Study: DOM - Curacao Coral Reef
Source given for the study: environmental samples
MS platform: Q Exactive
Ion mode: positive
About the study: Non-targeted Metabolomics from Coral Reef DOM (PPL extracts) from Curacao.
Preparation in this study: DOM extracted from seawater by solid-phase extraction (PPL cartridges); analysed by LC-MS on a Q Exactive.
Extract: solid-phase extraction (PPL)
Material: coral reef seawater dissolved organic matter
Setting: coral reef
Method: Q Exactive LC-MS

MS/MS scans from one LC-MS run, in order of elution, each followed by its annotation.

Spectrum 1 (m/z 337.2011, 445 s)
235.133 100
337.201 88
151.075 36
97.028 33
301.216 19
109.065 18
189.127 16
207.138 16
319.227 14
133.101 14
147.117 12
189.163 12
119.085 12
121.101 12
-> The ion is C19H29O5+.

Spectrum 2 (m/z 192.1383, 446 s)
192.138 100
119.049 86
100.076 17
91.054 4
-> Main product ions: 119.049 C8H7O+, 100.076 C5H10NO+, 91.054 C7H7+. [M+H]+ of C12H17NO: DEET, CCN(CC)C(=O)c1cccc(C)c1. Likely class: Benzene and substituted derivatives.
Candidates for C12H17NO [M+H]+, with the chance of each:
  0.94 DEET, CCN(CC)C(=O)c1cccc(C)c1
  0.06 other

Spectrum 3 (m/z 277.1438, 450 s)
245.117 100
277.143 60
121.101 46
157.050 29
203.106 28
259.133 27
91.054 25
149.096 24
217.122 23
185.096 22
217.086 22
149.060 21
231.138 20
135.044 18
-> The ion is C16H21O4+.

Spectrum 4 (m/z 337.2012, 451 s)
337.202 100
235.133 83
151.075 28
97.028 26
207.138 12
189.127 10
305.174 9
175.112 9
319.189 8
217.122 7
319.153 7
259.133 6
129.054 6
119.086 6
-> Peaks explained: 235.133 C14H19O3+, 207.138 C13H19O2+, 151.075 C9H11O2+, 97.028 C5H5O2+. The ion is C19H29O5+.

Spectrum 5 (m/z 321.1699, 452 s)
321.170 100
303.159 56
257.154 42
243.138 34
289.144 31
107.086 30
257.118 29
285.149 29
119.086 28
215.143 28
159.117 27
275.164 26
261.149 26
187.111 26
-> Ion C18H25O5+, likely [M+H]+ of C18H24O5; structure open.

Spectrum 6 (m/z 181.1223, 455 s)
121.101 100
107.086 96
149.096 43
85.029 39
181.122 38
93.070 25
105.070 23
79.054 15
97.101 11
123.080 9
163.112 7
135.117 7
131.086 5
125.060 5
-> Fragment formulas: 149.096 C10H13O+, 121.101 C9H13+, 107.086 C8H11+, 85.029 C4H5O2+. The ion is C11H17O2+.

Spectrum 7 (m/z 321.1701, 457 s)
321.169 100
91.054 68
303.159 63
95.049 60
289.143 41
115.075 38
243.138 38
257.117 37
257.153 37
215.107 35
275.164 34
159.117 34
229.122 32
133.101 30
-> Fragment formulas: 303.159 C18H23O4+, 95.049 C6H7O+, 91.054 C7H7+. The ion is C18H25O5+.

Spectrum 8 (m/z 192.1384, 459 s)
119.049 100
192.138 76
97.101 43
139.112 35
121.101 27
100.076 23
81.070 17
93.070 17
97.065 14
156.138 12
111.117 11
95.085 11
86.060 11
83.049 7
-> The ion is C12H18NO+. Likely class: Benzene and substituted derivatives.

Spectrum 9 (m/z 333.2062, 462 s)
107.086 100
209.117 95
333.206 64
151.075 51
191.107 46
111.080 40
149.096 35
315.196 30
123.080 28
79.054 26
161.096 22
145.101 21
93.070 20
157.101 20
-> The ion is C20H29O4+.

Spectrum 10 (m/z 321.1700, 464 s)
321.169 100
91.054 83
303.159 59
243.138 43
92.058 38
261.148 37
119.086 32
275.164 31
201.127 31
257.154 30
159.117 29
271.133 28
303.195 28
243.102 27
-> The ion is C18H25O5+.

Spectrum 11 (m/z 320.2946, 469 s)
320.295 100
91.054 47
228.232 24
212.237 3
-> The ion is C21H38NO+. Likely class: Benzene and substituted derivatives.
Candidates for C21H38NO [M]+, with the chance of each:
  0.18 benzyl-(2-hydroxydodecyl)-dimethylazanium, CCCCCCCCCCC(O)C[N+](C)(C)Cc1ccccc1
  0.12 benzyl-(12-hydroxydodecyl)-dimethylazanium, C[N+](C)(CCCCCCCCCCCCO)Cc1ccccc1
  0.05 benzyl-(11-hydroxydodecyl)-dimethylazanium, CC(O)CCCCCCCCCC[N+](C)(C)Cc1ccccc1
  0.65 other

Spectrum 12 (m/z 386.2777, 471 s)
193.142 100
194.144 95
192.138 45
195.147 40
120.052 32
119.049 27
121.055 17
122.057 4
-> Unknown.
